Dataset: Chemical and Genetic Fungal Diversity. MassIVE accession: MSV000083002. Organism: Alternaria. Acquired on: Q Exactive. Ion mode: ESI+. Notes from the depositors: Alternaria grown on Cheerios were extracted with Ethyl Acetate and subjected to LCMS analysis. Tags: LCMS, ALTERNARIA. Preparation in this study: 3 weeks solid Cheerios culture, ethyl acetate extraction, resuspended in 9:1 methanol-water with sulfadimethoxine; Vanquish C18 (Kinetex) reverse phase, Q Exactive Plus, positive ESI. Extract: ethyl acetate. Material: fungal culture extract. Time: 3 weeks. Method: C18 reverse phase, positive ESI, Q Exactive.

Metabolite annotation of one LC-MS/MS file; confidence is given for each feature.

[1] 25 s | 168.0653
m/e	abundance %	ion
55.0181	4	C3H3O+
56.9650	5
67.0542	4	C5H7+
70.0651	5	C4H8N+ loss of C4H2O3
79.0542	8	C6H7+ loss of C2H3NO3
81.0334	4	C5H5O+ loss of C3H5NO2
81.0698	6	C6H9+ loss of C2HNO3
84.9596	26
85.0283	7	C4H5O2+ loss of C4H5NO
93.0698	6	C7H9+ loss of CHNO3
95.0490	6	C6H7O+ loss of C2H3NO2
95.0854	4
102.9702	7
107.0490	4	C7H7O+ loss of CH3NO2
107.0854	5
109.0283	8	C6H5O2+ loss of C2H5NO
109.0647	4	C7H9O+ loss of CHNO2
121.0648	4
121.0839	6
121.1010	5
122.0709	6
123.0438	10	C7H7O2+ loss of CH3NO
123.0549	4
123.0804	5
125.0595	4	C7H9O2+ loss of HNCO
126.0548	9	C6H8NO2+ loss of C2H2O
127.0387	9	C6H7O3+ loss of C2H3N
130.9817	9
139.0729	5
140.0704	43	C7H10NO2+ loss of CO
141.0543	4	C7H9O3+ loss of HCN
144.9973	28
150.0547	23	C8H8NO2+ loss of H2O
151.0499	5
151.0729	15
168.0651	100	C8H10NO3+ (precursor)
Interpretation: Ion formula C8H10NO3+; adduct and structure open.

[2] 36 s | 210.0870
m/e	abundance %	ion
70.0658	1	C4H8N+
81.0334	2	C5H5O+
81.0698	2	C6H9+
83.0499	1	C5H7O+
93.0698	1
95.0490	2	C6H7O+
95.0854	1	C7H11+
100.0756	3	C5H10NO+
107.0854	1
109.0282	2	C6H5O2+
109.0646	1	C7H9O+
111.0552	5	C5H7N2O+ loss of C4H5NO2
112.0392	1	C5H6NO2+ loss of C4H6N2O
123.0448	1	C7H7O2+ loss of C2H5N3O
137.0596	3	C8H9O2+ loss of CH3N3O
146.0410	1
150.0547	1	C8H8NO2+ loss of CH4N2O
151.0388	2	C8H7O3+ loss of CH5N3
151.0757	1
154.0497	1	C7H8NO3+ loss of C2H4N2
157.0388	1	C9H5N2O+ loss of 2 H2O + NH3
164.0699	3
164.1058	1
165.0549	2
165.1019	2
168.0650	5	C8H10NO3+ loss of CH2N2
169.0489	1
178.0468	2
182.0809	3
192.0771	30	C9H10N3O2+ loss of H2O
192.1039	1
193.0498	1
193.0817	2
193.1215	2
194.0446	3
210.0875	100	C9H12N3O3+ (precursor)
Interpretation: Ion formula C9H12N3O3+; adduct and structure open.

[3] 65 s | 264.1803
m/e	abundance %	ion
57.0701	14	C4H9+
67.0543	34	C5H7+
69.0699	19	C5H9+
79.0542	16	C6H7+
81.0698	61	C6H9+
83.0491	14	C5H7O+
83.0854	17	C6H11+
86.0599	84	C4H8NO+
93.0698	17	C7H9+
95.0854	60	C7H11+
97.0646	18	C6H9O+
97.1010	14	C7H13+
99.0439	20	C5H7O2+
105.0698	14	C8H9+
107.0853	18	C8H11+
109.0284	16	C6H5O2+
109.1011	39	C8H13+
112.0392	25	C5H6NO2+
119.0851	17	C9H11+
120.0476	29
121.1012	24	C9H13+
123.1168	20	C9H15+
133.1010	22	C10H13+
135.1167	16	C10H15+
139.0388	42	C7H7O3+
147.1167	17	C11H15+
149.1323	16	C11H17+
153.9990	35
168.0779	100	C9H12O3+•
177.9989	30
183.1019	14	C10H15O3+ loss of C2H11NO2
203.1063	41
219.0645	16
223.0945	28
245.2260	39
247.0953	17
Interpretation: Ion formula C12H26NO5+; adduct and structure open. This ion alone may not settle the call.

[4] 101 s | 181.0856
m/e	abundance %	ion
55.0181	7	C3H3O+
55.0545	5	C4H7+
56.9650	4
65.0386	4	C5H5+
67.0543	16	C5H7+
69.0335	15	C4H5O+
79.0541	23	C6H7+
81.0335	4	C5H5O+
83.0490	14	C5H7O+ loss of C5H6O2
91.0541	13	C7H7+ loss of C3H6O3
93.0334	11	C6H5O+ loss of C4H8O2
93.0698	28	C7H9+ loss of C3H4O3
95.0490	42	C6H7O+ loss of C4H6O2
97.0283	37	C5H5O2+ loss of C5H8O
97.0647	7	C6H9O+ loss of C4H4O2
107.0490	27	C7H7O+ loss of C3H6O2
107.0854	26	C8H11+ loss of C2H2O3
109.0647	4	C7H9O+ loss of C3H4O2
111.0439	15	C6H7O2+ loss of C4H6O
111.0803	5
117.0697	21
119.0490	7	C8H7O+ loss of C2H6O2
119.0854	3
121.0283	5	C7H5O2+ loss of C3H8O
121.0646	46	C8H9O+ loss of C2H4O2
125.0232	9	C6H5O3+ loss of C4H8
135.0441	11	C8H7O2+ loss of C2H6O
135.0802	100	C9H11O+ loss of CH2O2
136.0837	6
137.0596	6
139.0389	8
139.0750	4
145.0646	10	C10H9O+ loss of 2 H2O
153.0909	4	C9H13O2+ loss of CO
163.0751	36	C10H11O2+ loss of H2O
181.0854	38	C10H13O3+ (precursor)
Interpretation: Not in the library, but it fragments like 4-tert-Butylcatechol (CC(C)(C)c1ccc(O)c(O)c1) offset by +13.9793 = +O -H2. 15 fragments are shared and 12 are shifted. That gives C10H12O3 ([M+H]+). The link is tentative.

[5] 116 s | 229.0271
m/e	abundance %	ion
56.9650	10
57.0701	3
65.0385	3
67.0543	5	C5H7+
79.0541	3
81.0699	2
95.0489	3
95.0854	3
97.0646	2
99.0441	2
105.0698	2
109.1011	8
113.0595	2
121.0282	63	C7H5O2+
122.0315	7
133.0646	2
139.0388	5	C7H7O3+ loss of CH2N2OS
141.0909	7
151.0745	2
169.0168	3
172.0060	100	C6H6NO3S+ loss of C2H3NO
173.0099	4
173.1169	2
174.9910	3
179.0704	2
183.0220	93	C7H7N2O2S+ loss of CH2O2
184.0248	4
184.0968	2
187.0274	3
194.0811	3
194.9964	5
209.0480	2
211.0168	5	C8H7N2O3S+ loss of H2O
212.0919	2
213.0066	8
229.0273	5	C8H9N2O4S+ (precursor)
Interpretation: Ion C8H9N2O4S+, likely [M+H]+ of C8H8N2O4S; structure open.

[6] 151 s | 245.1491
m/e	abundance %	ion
72.0443	10	C3H6NO+
86.0963	100	C5H12N+
87.0995	2
107.0490	2
114.0548	59	C5H8NO2+
132.1017	8	C6H14NO2+
199.1436	3
245.1507	3	C11H21N2O4+ (precursor)
Interpretation: Ion C11H21N2O4+, likely [M+H]+ of C11H20N2O4; structure open. Class: Carboxylic acids and derivatives.
Candidates for C11H20N2O4 [M+H]+, with the chance of each: CC(C)CC(NC(=O)CCCC(N)=O)C(=O)O (in silico) 11%; CCC(C)C(NC(=O)CCCC(N)=O)C(=O)O (in silico) 7%; other 82%

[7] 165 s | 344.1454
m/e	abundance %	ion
69.0699	5	C5H9+
84.0443	22	C4H6NO+
86.0963	6	C5H12N+
95.0490	3
101.0345	98	C3H5N2O2+
102.0548	77	C4H8NO2+
126.0912	2
127.0499	3
130.0497	16	C5H8NO3+
148.0602	32	C5H10NO4+
158.0244	5
169.0969	100	C8H13N2O2+
170.1008	4
197.0921	12	C9H13N2O3+
206.0814	2
245.0236	2
257.0243	7
298.1393	12	C13H20N3O5+ loss of CH2O2
326.1312	4
344.1442	8	C14H22N3O7+ (precursor)
Interpretation: Ion C14H22N3O7+, likely [M+H]+ of C14H21N3O7; structure open.

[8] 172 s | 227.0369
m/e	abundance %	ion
79.0541	26	C6H7+
85.0647	4
95.0491	3
107.0490	100	C7H7O+
107.0853	4
108.0523	3
111.0262	4
114.0912	3
125.0419	3
131.0853	4
135.0438	57	C8H7O2+ loss of C2H4O2S
139.0210	6	C7H7OS+ loss of C3H4O3
145.1010	4
149.0054	17	C8H5OS+ loss of C2H6O3
149.0959	11
151.0210	4	C8H7OS+ loss of C2H4O3
151.0728	4
153.0367	9	C8H9OS+ loss of C2H2O3
163.0208	4
163.0729	4
163.1114	6
164.0768	4
165.0882	26
167.0159	9	C8H7O2S+ loss of C2H4O2
167.0700	4
167.1063	11
171.0471	3
180.1014	6
181.0315	16	C9H9O2S+ loss of CH2O2
191.1064	14
195.0986	6
199.0421	6	C9H11O3S+ loss of CO
208.0962	4
209.0263	16	C10H9O3S+ loss of H2O
209.1171	8
227.0368	17	C10H11O4S+ (precursor)
Interpretation: Best ion formula, uncertain: C10H11O4S+.
Candidates for C10H10O4S [M+H]+, with the chance of each: 2-(1-hydroxy-2-oxo-2-phenylethyl)sulfanylacetic acid, O=C(O)CSC(O)C(=O)c1ccccc1 11%; other 89%

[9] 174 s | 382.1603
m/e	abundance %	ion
153.0881	3
193.0970	7	C10H13N2O2+
219.0762	40	C11H11N2O3+
220.0794	3
237.0867	100	C11H13N2O4+
238.0900	7
247.0710	3
337.1379	2
382.1600	45	C17H24N3O7+ (precursor)
Interpretation: Best ion formula, uncertain: C17H24N3O7+.

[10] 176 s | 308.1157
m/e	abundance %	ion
57.0337	13	C3H5O+
74.0600	9
79.0542	17	C6H7+
81.0698	7	C6H9+
85.0283	6	C4H5O2+
93.0698	8	C7H9+
95.0490	12	C6H7O+
99.0803	7	C6H11O+
102.0549	7
107.0490	15	C7H7O+
107.0855	6	C8H11+
111.0802	7	C7H11O+
113.0232	12	C5H5O3+
120.0658	30
120.0806	77
121.0646	6	C8H9O+
123.0440	17	C7H7O2+
125.0596	6	C7H9O2+
135.0803	19	C9H11O+
139.0388	6	C7H7O3+
139.0752	8	C8H11O2+
150.0914	7	C9H12NO+
153.0908	10	C9H13O2+
162.0911	40	C10H12NO+
163.0751	25	C10H11O2+
181.0857	100	C10H13O3+
190.0861	7	C11H12NO2+
199.0963	65	C10H15O4+
209.0631	6	C11H13O2S+ loss of CH9NO4
227.0735	15	C11H15O3S+ loss of CH7NO3
249.1233	13
255.0690	9	C12H15O4S+ loss of 2 H2O + NH3
273.0790	49	C12H17O5S+ loss of H2O + NH3
286.0862	17
291.0912	15
291.1346	24
Interpretation: Ion formula C12H22NO6S+; adduct and structure open.

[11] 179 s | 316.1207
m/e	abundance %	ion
79.0542	7	C6H7+
81.0698	9	C6H9+
86.0599	100	C4H8NO+
86.0963	33	C5H12N+
93.0698	8	C7H9+
95.0491	14	C6H7O+
95.0855	9	C7H11+
102.0913	23	C5H12NO+
105.0698	8	C8H9+
107.0492	6	C7H7O+
116.1068	15	C6H14NO+
118.0320	18	C4H8NOS+
119.0490	29	C8H7O+
120.0475	17	C4H10NOS+
121.0283	8	C7H5O2+
123.0440	6	C7H7O2+
123.0802	17	C8H11O+
123.1167	11	C9H15+
130.0320	13	C5H8NOS+
130.0648	7	C9H8N+
132.1018	9	C6H14NO2+
133.0647	8	C9H9O+
135.0439	6	C8H7O2+
137.0596	12	C8H9O2+
149.0595	16	C9H9O2+
151.0750	9	C9H11O2+
153.0657	9
161.0594	15	C10H9O2+
163.0726	10
179.0701	24	C10H11O3+
188.0706	11	C11H10NO2+
214.0165	11	C8H8NO4S+
216.1227	7	C10H18NO4+ loss of C4H4OS
232.0270	12	C8H10NO5S+ loss of C6H12
247.0208	7
258.1698	17
Interpretation: Ion C14H22NO5S+, likely [M+H]+ of C14H21NO5S; structure open.

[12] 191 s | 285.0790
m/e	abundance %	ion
81.0698	7	C6H9+
83.0490	11	C5H7O+
85.0647	14	C5H9O+
91.0540	7	C7H7+
93.0698	18	C7H9+
99.0439	17	C5H7O2+
107.0854	14	C8H11+
117.0697	100	C9H9+
119.0854	8	C9H11+
121.0646	30	C8H9O+
131.0161	13	C5H7O2S+
135.0802	55	C9H11O+
139.0389	28	C7H7O3+
139.0751	12	C8H11O2+
141.0545	8	C7H9O3+
145.0646	26	C10H9O+
154.0860	12
159.0108	30	C6H7O3S+
163.0751	79	C10H11O2+
165.0908	8	C10H13O2+
167.0700	13	C9H11O3+
169.0856	19	C9H13O3+
181.0857	19	C10H13O3+
183.0650	54	C9H11O4+
189.0906	8	C12H13O2+ loss of CH4O3S
191.0006	9	C6H7O5S+ loss of C7H10
195.0648	25	C10H11O4+ loss of C3H6OS
197.0802	20	C10H13O4+ loss of C3H4OS
205.0858	16	C12H13O3+ loss of CH4O2S
207.1012	21	C12H15O3+ loss of CH2O2S
225.1114	26	C12H17O4+ loss of COS
237.1117	20	C13H17O4+ loss of OS
239.0732	13	C12H15O3S+ loss of CH2O2
251.0910	8	C13H15O5+ loss of H2S
267.1218	9
285.0792	27	C13H17O5S+ (precursor)
Interpretation: Ion formula C13H17O5S+; adduct and structure open.
